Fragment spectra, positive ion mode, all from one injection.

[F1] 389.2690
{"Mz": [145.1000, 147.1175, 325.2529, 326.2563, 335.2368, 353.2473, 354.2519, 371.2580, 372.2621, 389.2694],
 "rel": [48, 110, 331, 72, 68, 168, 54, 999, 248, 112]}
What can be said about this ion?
The ion is C24H37O4+. Likely class: Steroids and steroid derivatives. tR 5.1 min.
Peak assignments: 389.2694 precursor | 371.2580 C24H35O3+ | 353.2473 C24H33O2+ | 335.2368 C24H31O+ | 325.2529 C23H33O+ | 147.1175 C11H15+ | 145.1000 C11H13+

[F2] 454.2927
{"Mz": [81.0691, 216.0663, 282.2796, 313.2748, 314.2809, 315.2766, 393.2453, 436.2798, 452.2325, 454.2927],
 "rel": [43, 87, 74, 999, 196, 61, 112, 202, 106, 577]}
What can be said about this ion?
Fragments are those of a lysophosphatidylethanolamine. Mass fits LPE 16:0, C21H44NO7P, as [M+H]+. tR 5.8 min.
Peak assignments: 454.2927 precursor | 436.2798 C21H43NO6P+ | 313.2748 C19H37O3+ | 282.2796 C18H36NO+ | 81.0691 C6H9+

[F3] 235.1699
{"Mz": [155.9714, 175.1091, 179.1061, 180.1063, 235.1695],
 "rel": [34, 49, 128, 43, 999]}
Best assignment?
The ion is C15H23O2+. tR 5.9 min.
Peak assignments: 235.1695 precursor | 179.1061 C11H15O2+

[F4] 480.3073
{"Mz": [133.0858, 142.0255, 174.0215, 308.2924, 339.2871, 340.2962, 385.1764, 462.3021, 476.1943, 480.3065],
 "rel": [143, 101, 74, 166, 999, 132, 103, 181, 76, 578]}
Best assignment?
[M+H]+ of LPE 18:1, C23H46NO7P (rule-based lipid annotation). tR 5.9 min.
Peak assignments: 480.3065 precursor | 339.2871 C21H39O3+ | 308.2924 C20H38NO+ | 142.0255 C2H9NO4P+ | 133.0858 C6H13O3+

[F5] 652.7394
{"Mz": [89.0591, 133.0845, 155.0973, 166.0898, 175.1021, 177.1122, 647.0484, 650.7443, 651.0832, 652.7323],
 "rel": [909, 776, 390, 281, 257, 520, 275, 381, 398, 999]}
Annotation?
Unassigned. tR 6.1 min.

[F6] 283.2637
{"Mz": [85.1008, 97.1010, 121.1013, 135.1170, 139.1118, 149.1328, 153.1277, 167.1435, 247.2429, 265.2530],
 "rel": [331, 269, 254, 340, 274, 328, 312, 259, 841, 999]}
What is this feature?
The ion is C18H35O2+. tR 6.4 min.
Peak assignments: 265.2530 C18H33O+ | 247.2429 C18H31+ | 167.1435 C11H19O+ | 153.1277 C10H17O+ | 149.1328 C11H17+ | 139.1118 C9H15O+ | 135.1170 C10H15+ | 121.1013 C9H13+ | 97.1010 C7H13+ | 85.1008 C6H13+

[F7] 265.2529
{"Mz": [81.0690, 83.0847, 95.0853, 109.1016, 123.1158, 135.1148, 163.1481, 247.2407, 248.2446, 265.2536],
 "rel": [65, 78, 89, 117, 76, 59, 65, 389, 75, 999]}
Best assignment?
The ion is C18H33O+. Likely class: Fatty Acyls. tR 6.5 min.
Peak assignments: 265.2536 precursor | 247.2407 C18H31+ | 163.1481 C12H19+ | 123.1158 C9H15+ | 109.1016 C8H13+ | 95.0853 C7H11+ | 83.0847 C6H11+ | 81.0690 C6H9+

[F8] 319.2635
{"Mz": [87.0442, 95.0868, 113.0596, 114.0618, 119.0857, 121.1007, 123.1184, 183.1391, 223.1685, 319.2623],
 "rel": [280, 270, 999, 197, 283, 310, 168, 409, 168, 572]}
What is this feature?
The ion is C21H35O2+. tR 6.6 min.
Peak assignments: 319.2623 precursor | 223.1685 C14H23O2+ | 121.1007 C9H13+ | 119.0857 C9H11+ | 113.0596 C6H9O2+ | 87.0442 C4H7O2+
Structure candidates for C21H34O2 [M+H]+, most likely first: 3alpha-hydroxy-5alpha-pregnan-20-one, CC(=O)C1CCC2C3CCC4CC(O)CCC4(C)C3CCC12C (0.47) | pregnenediol, CC(O)C1CCC2C3CC=C4CC(O)CCC4(C)C3CCC12C (0.08) | CC12CCCC1C1C(CC2)C2(C)CCCCC2CC12OCCO2 (0.06) | something else (0.39)

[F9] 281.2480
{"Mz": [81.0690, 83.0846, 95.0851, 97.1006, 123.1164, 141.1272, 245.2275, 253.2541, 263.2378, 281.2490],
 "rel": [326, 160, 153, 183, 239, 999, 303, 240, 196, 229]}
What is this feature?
The ion is C18H33O2+. tR 6.6 min.
Peak assignments: 281.2490 precursor | 263.2378 C18H31O+ | 141.1272 C9H17O+ | 123.1164 C9H15+ | 97.1006 C7H13+ | 95.0851 C7H11+ | 83.0846 C6H11+ | 81.0690 C6H9+

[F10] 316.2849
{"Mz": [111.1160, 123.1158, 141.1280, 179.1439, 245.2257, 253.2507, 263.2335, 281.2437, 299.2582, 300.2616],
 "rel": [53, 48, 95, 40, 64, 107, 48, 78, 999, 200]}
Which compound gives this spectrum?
C18H38NO3+; most likely C18H34O3 as [M+NH4]+. No structure assigned. Likely class: Fatty Acyls. tR 6.6 min.
Peak assignments: 299.2582 C18H35O3+ | 253.2507 C17H33O+ | 245.2257 C18H29+ | 141.1280 C9H17O+ | 123.1158 C9H15+ | 111.1160 C8H15+
Structure candidates for C18H34O3 [M+NH4]+, most likely first: 10-Oxooctadecanoic acid, CCCCCCCCC(=O)CCCCCCCCC(=O)O (0.28) | FA 18:1+1O, CCCCCCCCC1OC1CCCCCCCC(=O)O (0.05) | something else (0.67)

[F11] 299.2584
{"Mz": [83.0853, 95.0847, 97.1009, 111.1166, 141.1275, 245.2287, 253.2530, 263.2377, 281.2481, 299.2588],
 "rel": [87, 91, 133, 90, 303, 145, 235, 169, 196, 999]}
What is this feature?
The ion is C18H35O3+. Likely class: Fatty Acyls. tR 6.6 min.
Peak assignments: 299.2588 precursor | 281.2481 C18H33O2+ | 263.2377 C18H31O+ | 253.2530 C17H33O+ | 141.1275 C9H17O+ | 111.1166 C8H15+ | 97.1009 C7H13+ | 95.0847 C7H11+ | 83.0853 C6H11+

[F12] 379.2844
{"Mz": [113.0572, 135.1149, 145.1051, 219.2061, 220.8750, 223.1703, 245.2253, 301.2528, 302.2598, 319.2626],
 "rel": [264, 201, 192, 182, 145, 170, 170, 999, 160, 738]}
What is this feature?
The ion is C23H39O4+. Likely class: Prenol lipids. tR 7.1 min.
Peak assignments: 319.2626 C21H35O2+ | 302.2598 C21H34O+• | 301.2528 C21H33O+ | 245.2253 C18H29+

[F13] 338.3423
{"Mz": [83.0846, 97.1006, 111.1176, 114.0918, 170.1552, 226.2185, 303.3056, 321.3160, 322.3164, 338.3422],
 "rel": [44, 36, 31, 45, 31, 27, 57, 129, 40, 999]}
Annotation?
C22H44NO+; most likely C22H43NO as [M+H]+. No structure assigned. Likely class: Fatty Acyls. tR 8.3 min.
Peak assignments: 338.3422 precursor | 321.3160 C22H41O+ | 303.3056 C22H39+ | 114.0918 C6H12NO+ | 111.1176 C8H15+ | 97.1006 C7H13+ | 83.0846 C6H11+

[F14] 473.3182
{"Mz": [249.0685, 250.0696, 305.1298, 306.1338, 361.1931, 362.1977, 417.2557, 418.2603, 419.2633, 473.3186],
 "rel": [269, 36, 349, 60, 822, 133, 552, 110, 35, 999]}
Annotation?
C29H46O3P+; most likely C29H45O3P as [M+H]+. No structure assigned. Likely class: Benzene and substituted derivatives. tR 8.4 min.
Peak assignments: 473.3186 precursor | 417.2557 C25H38O3P+ | 361.1931 C21H30O3P+ | 305.1298 C17H22O3P+
Structure candidates for C29H45O3P [M+H]+, most likely first: CC(C)(C)c1ccc(OP(C)(=O)Oc2ccc(C(C)(C)C)cc2C(C)(C)C)c(C(C)(C)C)c1 (0.25) | bis(2,4-ditert-butylphenyl) methyl phosphite, COP(Oc1ccc(C(C)(C)C)cc1C(C)(C)C)Oc1ccc(C(C)(C)C)cc1C(C)(C)C (0.14) | Cc1cc(C(C)(C)C)c(OP(O)Oc2ccc(C(C)(C)C)cc2C(C)(C)C)c(C(C)(C)C)c1 (0.11) | something else (0.50)

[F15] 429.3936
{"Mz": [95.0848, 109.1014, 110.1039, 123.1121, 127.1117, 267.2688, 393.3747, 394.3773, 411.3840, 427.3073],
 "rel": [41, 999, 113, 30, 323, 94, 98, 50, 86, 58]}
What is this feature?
C26H53O4+; most likely C26H52O4 as [M+H]+. No structure assigned. Likely class: Fatty Acyls. tR 8.4 min.
Peak assignments: 411.3840 C26H51O3+ | 267.2688 C18H35O+ | 127.1117 C8H15O+ | 109.1014 C8H13+ | 95.0848 C7H11+

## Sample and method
Sample origin: Homo sapiens
Instrument: maXis impact HD
Study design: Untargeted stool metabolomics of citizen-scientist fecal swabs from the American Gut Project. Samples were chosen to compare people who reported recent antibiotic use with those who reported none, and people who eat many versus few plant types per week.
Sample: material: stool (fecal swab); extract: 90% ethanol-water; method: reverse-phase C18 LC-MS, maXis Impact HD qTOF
Dataset: American Gut Phase 1 - Metabolomics
